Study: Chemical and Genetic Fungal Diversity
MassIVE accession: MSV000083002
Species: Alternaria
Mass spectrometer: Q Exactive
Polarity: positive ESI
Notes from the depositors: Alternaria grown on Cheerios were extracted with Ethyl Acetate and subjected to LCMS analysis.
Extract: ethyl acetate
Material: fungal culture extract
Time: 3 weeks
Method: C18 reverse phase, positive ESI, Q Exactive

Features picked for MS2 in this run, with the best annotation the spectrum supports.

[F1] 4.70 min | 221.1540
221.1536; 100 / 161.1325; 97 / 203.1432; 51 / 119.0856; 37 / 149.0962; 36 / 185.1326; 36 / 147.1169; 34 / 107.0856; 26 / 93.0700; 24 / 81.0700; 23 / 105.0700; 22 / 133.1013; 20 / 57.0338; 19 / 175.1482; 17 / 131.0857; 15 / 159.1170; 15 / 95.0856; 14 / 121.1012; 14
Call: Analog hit: Walleminone | C=C1CC(O)C(O)C(C)C(=O)CC2C1CC2(C)C | [M+H-H2O]+ | delta -14.0157 | -CH2. Ion formula C14H21O2+. The formula is firmer than the structure.
Peak formulas, by exact mass: 81.0700 C6H9+ (C8H12O2 lost); 93.0700 C7H9+ (C7H12O2 lost); 95.0856 C7H11+ (C7H10O2 lost); 105.0700 C8H9+ (C6H12O2 lost); 107.0856 C8H11+ (C6H10O2 lost); 119.0856 C9H11+ (C5H10O2 lost); 131.0857 C10H11+ (C4H10O2 lost); 133.1013 C10H13+ (C4H8O2 lost); 147.1169 C11H15+ (C3H6O2 lost); 149.0962 C10H13O+ (C4H8O lost); 159.1170 C12H15+ (C2H6O2 lost); 161.1325 C12H17+ (C2H4O2 lost); 175.1482 C13H19+ (CH2O2 lost); 185.1326 C14H17+ (2 H2O lost); 203.1432 C14H19O+ (H2O lost); 221.1536 precursor

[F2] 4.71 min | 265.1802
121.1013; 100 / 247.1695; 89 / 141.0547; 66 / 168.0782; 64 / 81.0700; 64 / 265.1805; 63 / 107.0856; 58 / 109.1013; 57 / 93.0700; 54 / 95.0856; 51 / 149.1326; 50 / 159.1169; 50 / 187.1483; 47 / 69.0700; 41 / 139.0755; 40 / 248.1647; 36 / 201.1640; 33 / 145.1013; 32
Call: Ion formula C16H25O3+; adduct and structure open.
Peak formulas, by exact mass: 69.0700 C5H9+ (C11H16O3 lost); 81.0700 C6H9+ (C10H16O3 lost); 93.0700 C7H9+ (C9H16O3 lost); 95.0856 C7H11+ (C9H14O3 lost); 107.0856 C8H11+ (C8H14O3 lost); 109.1013 C8H13+ (C8H12O3 lost); 139.0755 C8H11O2+ (C8H14O lost); 141.0547 C7H9O3+ (C9H16 lost); 145.1013 C11H13+ (C5H12O3 lost); 149.1326 C11H17+ (C5H8O3 lost); 159.1169 C12H15+ (C4H10O3 lost); 168.0782 C9H12O3+•; 187.1483 C14H19+ (C2H6O3 lost); 201.1640 C15H21+ (CH2O2 + H2O lost); 247.1695 C16H23O2+ (H2O lost); 265.1805 precursor

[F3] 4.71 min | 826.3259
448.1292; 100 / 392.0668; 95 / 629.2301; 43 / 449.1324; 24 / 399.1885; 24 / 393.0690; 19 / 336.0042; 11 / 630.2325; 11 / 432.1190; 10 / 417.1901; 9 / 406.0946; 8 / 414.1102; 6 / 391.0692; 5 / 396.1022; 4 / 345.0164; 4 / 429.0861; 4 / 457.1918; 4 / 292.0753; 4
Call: Unknown.
